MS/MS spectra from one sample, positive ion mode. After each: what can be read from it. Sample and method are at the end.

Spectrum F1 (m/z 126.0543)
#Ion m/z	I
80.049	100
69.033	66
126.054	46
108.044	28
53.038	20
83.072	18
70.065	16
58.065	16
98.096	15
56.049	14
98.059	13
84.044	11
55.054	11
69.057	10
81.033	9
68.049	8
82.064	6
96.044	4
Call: Ion C6H8NO2+, likely [M+H]+ of C6H7NO2; structure open. (p = 0.99). It comes off at 342 s.
Peaks:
- 126.054: precursor
- 108.044: C6H6NO+
- 98.059: C5H8NO+
- 84.044: C4H6NO+
- 82.064: C5H8N+
- 81.033: C5H5O+
- 80.049: C5H6N+
- 70.065: C4H8N+
- 69.033: C4H5O+
- 68.049: C4H6N+
- 56.049: C3H6N+
- 55.054: C4H7+
- 53.038: C4H5+

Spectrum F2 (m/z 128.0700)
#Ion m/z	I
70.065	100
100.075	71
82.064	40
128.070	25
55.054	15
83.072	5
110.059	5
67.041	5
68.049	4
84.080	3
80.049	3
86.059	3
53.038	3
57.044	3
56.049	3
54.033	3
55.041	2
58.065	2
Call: Composition C6H10NO2+; not identified further. (p = 0.99). It comes off at 344 s.
Peaks:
- 128.070: precursor
- 110.059: C6H8NO+
- 100.075: C5H10NO+
- 82.064: C5H8N+
- 70.065: C4H8N+
- 55.054: C4H7+

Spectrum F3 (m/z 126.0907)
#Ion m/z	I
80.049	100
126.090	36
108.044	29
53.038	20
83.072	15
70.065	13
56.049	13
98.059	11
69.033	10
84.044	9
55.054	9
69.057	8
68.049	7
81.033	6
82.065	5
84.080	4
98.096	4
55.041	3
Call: Composition C7H12NO+; not identified further. (p = 0.95). It comes off at 344 s.
Peaks:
- 126.090: precursor
- 98.059: C5H8NO+
- 84.044: C4H6NO+
- 82.065: C5H8N+
- 81.033: C5H5O+
- 80.049: C5H6N+
- 70.065: C4H8N+
- 69.033: C4H5O+
- 68.049: C4H6N+
- 56.049: C3H6N+
- 55.054: C4H7+
- 53.038: C4H5+

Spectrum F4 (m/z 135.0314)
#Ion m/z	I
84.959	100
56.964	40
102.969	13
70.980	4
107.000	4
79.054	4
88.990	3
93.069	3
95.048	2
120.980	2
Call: Not annotated. It comes off at 344 s.

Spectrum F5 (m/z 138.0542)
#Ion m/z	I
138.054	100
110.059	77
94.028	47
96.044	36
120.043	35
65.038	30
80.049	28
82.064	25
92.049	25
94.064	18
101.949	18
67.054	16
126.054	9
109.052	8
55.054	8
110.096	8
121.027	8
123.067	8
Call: Composition C7H8NO2+; not identified further. (p = 0.99). It comes off at 345 s.
Peaks:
- 138.054: precursor
- 121.027: C7H5O2+
- 120.043: C7H6NO+
- 110.059: C6H8NO+
- 109.052: C6H7NO+•
- 96.044: C5H6NO+
- 94.064: C6H8N+
- 94.028: C5H4NO+
- 92.049: C6H6N+
- 82.064: C5H8N+
- 80.049: C5H6N+
- 67.054: C5H7+
- 65.038: C5H5+
- 55.054: C4H7+

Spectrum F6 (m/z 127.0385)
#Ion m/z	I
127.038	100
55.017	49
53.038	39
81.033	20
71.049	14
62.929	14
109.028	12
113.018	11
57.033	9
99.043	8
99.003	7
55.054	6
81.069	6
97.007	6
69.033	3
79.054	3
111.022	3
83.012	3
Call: Composition C6H7O3+; not identified further. (p = 0.99). It comes off at 346 s.
Peaks:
- 127.038: precursor
- 109.028: C6H5O2+
- 99.043: C5H7O2+
- 83.012: C4H3O2+
- 81.033: C5H5O+
- 71.049: C4H7O+
- 69.033: C4H5O+
- 57.033: C3H5O+
- 55.054: C4H7+
- 55.017: C3H3O+
- 53.038: C4H5+

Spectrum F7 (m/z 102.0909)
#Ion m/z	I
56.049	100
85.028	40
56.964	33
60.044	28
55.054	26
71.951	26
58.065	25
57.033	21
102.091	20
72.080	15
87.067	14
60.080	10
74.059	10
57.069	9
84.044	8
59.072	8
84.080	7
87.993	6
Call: Composition C5H12NO+; not identified further. Possibly formed in the source. (p = 1.00). It comes off at 347 s.
Peaks:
- 102.091: precursor
- 84.080: C5H10N+
- 74.059: C3H8NO+
- 72.080: C4H10N+
- 60.080: C3H10N+
- 60.044: C2H6NO+
- 58.065: C3H8N+
- 57.069: C4H9+
- 57.033: C3H5O+
- 56.049: C3H6N+
- 55.054: C4H7+

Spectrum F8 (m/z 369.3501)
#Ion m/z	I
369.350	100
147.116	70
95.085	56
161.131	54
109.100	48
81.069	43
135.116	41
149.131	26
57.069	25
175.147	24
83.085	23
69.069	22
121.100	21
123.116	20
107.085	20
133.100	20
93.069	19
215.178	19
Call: Composition C27H45+; not identified further. Class: Steroids and steroid derivatives. (p = 1.00). It comes off at 348 s.
Peaks:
- 369.350: precursor
- 215.178: C16H23+
- 175.147: C13H19+
- 161.131: C12H17+
- 149.131: C11H17+
- 147.116: C11H15+
- 135.116: C10H15+
- 133.100: C10H13+
- 123.116: C9H15+
- 121.100: C9H13+
- 109.100: C8H13+
- 107.085: C8H11+
- 95.085: C7H11+
- 93.069: C7H9+
- 83.085: C6H11+
- 81.069: C6H9+
- 69.069: C5H9+
- 57.069: C4H9+

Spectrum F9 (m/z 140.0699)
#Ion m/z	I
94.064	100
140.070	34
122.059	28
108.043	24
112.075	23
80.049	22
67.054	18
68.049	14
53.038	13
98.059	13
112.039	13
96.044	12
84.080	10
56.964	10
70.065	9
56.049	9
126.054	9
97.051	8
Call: Composition C7H10NO2+; not identified further. (p = 1.00). It comes off at 348 s.
Ranked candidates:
- deferiprone, Cc1c(O)c(=O)ccn1C as [M+H]+ (0.07)
- 5-(hydroxymethyl)-1-methylpyrrole-2-carbaldehyde, Cn1c(C=O)ccc1CO as [M+H]+ (0.06)
- 1,4-dimethylpyridin-1-ium-2,3-diol, Cc1cc[n+](C)c(O)c1O as [M+H]+ (0.03)
- other (0.84)
Peaks:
- 140.070: precursor
- 126.054: C6H8NO2+
- 122.059: C7H8NO+
- 112.075: C6H10NO+
- 112.039: C5H6NO2+
- 108.043: C6H6NO+
- 98.059: C5H8NO+
- 96.044: C5H6NO+
- 94.064: C6H8N+
- 84.080: C5H10N+
- 80.049: C5H6N+
- 70.065: C4H8N+
- 68.049: C4H6N+
- 67.054: C5H7+
- 56.049: C3H6N+
- 53.038: C4H5+

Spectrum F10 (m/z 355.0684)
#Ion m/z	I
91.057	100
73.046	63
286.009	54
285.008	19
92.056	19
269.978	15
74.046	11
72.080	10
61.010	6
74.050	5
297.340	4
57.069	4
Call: Not annotated. It comes off at 348 s.

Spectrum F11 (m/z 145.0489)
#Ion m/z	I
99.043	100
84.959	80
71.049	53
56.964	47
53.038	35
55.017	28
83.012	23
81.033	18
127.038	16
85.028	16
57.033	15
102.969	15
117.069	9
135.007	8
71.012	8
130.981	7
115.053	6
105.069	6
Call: Composition C6H9O4+; not identified further. (p = 0.99). It comes off at 349 s.
Peaks:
- 127.038: C6H7O3+
- 99.043: C5H7O2+
- 85.028: C4H5O2+
- 83.012: C4H3O2+
- 81.033: C5H5O+
- 71.049: C4H7O+
- 71.012: C3H3O2+
- 57.033: C3H5O+
- 55.017: C3H3O+
- 53.038: C4H5+

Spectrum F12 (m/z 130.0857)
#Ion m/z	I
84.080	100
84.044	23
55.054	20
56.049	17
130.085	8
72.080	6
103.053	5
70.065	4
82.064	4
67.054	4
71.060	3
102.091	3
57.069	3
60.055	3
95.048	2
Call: Composition C6H12NO2+; not identified further. (p = 1.00). It comes off at 349 s.
Peaks:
- 130.085: precursor
- 84.080: C5H10N+
- 84.044: C4H6NO+
- 82.064: C5H8N+
- 72.080: C4H10N+
- 70.065: C4H8N+
- 56.049: C3H6N+
- 55.054: C4H7+

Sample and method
Organism or sample type: Homo sapiens
Mass spectrometer: Orbitrap Fusion Lumos
This injection: method: C18 HSS T3, positive mode; material: plasma (NIST RM 8231 suite); extract: cold ethanol protein precipitation; group: suite 1 material B
Data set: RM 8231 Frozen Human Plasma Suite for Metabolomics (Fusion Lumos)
